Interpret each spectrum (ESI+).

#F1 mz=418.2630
99.0810:278(C6H11O+) 147.1175:620(C11H15+)
153.1280:188(C10H17O+) 163.1124:149(C11H15O+)
165.1283:180(C11H17O+) 167.1441:135(C11H19O+)
243.2110:204(C18H27+) 261.2220:321(C18H29O+)
279.2326:999(C18H31O2+) 280.2353:172
Call: The ion is C21H40NO5S+. Class: Fatty Acyls. RT = 5.1 min

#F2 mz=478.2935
86.0971:113(C5H12N+) 104.1075:715(C5H14NO+)
105.1106:31 125.0003:187(C2H6O4P+)
166.0639:32 184.0739:999(C5H15NO4P+)
306.2800:78(C20H36NO+) 337.2744:360(C21H37O3+)
338.2784:88
Call: The ion is C23H45NO7P+. Class: Glycerophospholipids. RT = 6.2 min

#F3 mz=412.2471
86.0964:145(C5H12N+) 104.1073:186(C5H14NO+)
124.9976:100 132.0115:277
133.1018:139(C10H13+) 175.1231:95
184.0744:999(C5H15NO4P+) 256.1347:114
275.1988:95 302.1431:693
Call: Lipid: LPC 10:0 (C18H38NO7P, [M+H]+). RT = 5.0 min

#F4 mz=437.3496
104.1077:114(C5H14NO+) 112.0880:117(C5H10N3+)
115.0863:80(C5H11N2O+) 116.0710:218(C5H10NO2+)
158.0928:450(C6H12N3O2+) 175.1197:284(C6H15N4O2+)
184.0738:108 378.3014:183(C23H40NO3+ loss of CH5N3)
420.3209:132 437.3495:999(precursor)
Call: Likely formula C24H44N4O3 ([M+H]+, ion C24H45N4O3+). Class: Carboxylic acids and derivatives. RT = 5.8 min

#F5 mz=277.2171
79.0542:294(C6H7+) 91.0550:490(C7H7+)
93.0708:999(C7H9+) 105.0716:172
107.0869:325(C8H11+) 119.0858:198(C9H11+)
121.1002:185 135.1183:267(C10H15+)
147.0461:209 149.1337:173(C11H17+)
Call: The ion is C18H29O2+. Class: Fatty Acyls. Possibly formed in the source. RT = 6.4 min

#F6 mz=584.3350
86.0972:43(C5H12N+) 104.1075:242(C5H14NO+)
125.0005:44(C2H6O4P+) 184.0740:999(C5H15NO4P+)
185.0773:64 523.2443:35
548.3141:35 566.3233:205(C30H49NO7P+ loss of H2O)
567.3269:66
Call: Likely formula C30H50NO8P ([M+H]+, ion C30H51NO8P+). Class: Glycerophospholipids. RT = 5.6 min

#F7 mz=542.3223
86.0972:69(C5H12N+) 104.1075:362(C5H14NO+)
125.0002:46 146.9822:205(C2H5NaO4P+)
184.0740:999 185.0775:44
337.2744:118 483.2482:877(C23H41NaO7P+ loss of C3H9N)
484.2517:228 542.3213:128(precursor)
Call: The ion is C26H50NNaO7P+. Class: Glycerophospholipids. RT = 6.3 min

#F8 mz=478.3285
86.0968:68(C5H12N+) 104.1076:391(C5H14NO+)
125.0001:133(C2H6O4P+) 184.0742:999(C5H15NO4P+)
258.1117:35 299.2594:38
337.2738:133(C21H37O3+) 338.2777:36
478.3291:74(precursor)
Call: The ion is C24H49NO6P+. Class: Glycerophospholipids. RT = 6.2 min

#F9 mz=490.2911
86.0967:55(C5H12N+) 104.1073:320(C5H14NO+)
146.9828:180(C2H5NaO4P+) 184.0744:230
285.2431:268(C17H33O3+) 286.2466:30
429.2408:50 431.2181:999(C19H37NaO7P+ loss of C3H9N)
432.2215:272 490.2921:91(precursor)
Call: Tentative: LPC 14:0 (C22H46NO7P, [M+Na]+). Belongs to lysophosphatidylcholine. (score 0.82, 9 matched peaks). RT = 6.0 min

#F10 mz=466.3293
86.0966:122(C5H12N+) 104.1075:849(C5H14NO+)
105.1101:46 124.9998:289(C2H6O4P+)
126.0225:46 166.0637:50(C5H13NO3P+)
184.0740:999(C5H15NO4P+) 185.0759:46
466.3296:377(precursor)
Call: Likely formula C23H48NO6P ([M+H]+, ion C23H49NO6P+). RT = 6.1 min

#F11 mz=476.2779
86.0972:236(C5H12N+) 104.1073:999(C5H14NO+)
119.0855:161(C9H11+) 125.0003:302(C2H6O4P+)
184.0742:760(C5H15NO4P+) 304.2654:175(C20H34NO+)
335.2585:659(C21H35O3+) 336.2641:163
415.2235:190 417.2378:162
Call: The ion is C23H43NO7P+. Class: Glycerophospholipids. RT = 6.0 min

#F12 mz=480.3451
86.0971:114(C5H12N+) 104.1075:800(C5H14NO+)
105.1110:49 125.0003:223(C2H6O4P+)
184.0740:999(C5H15NO4P+) 185.0778:42
306.2806:79 337.2745:372(C21H37O3+)
338.2779:109 480.3456:266(precursor)
Call: Likely formula C24H50NO6P ([M+H]+, ion C24H51NO6P+). RT = 6.3 min

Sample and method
Sample origin: Kyphosus
Mass spectrometer: maXis
Preparation in this study: Digesta homogenized in 50% MeOH/H2O (1:20 w/v), extracted at 4 C, dried, reconstituted with sulfadimethoxine internal standard. Kinetex polar C18 column, water/acetonitrile with 0.1% formic acid, Bruker maXis HD qToF, ESI positive, DDA.
Sample: method: polar C18, ESI positive, DDA, maXis HD; material: gut digesta; gut section: pyloric caeca; extract: 50% MeOH/H2O
Title: Fishgut Samples from Kona June 2019
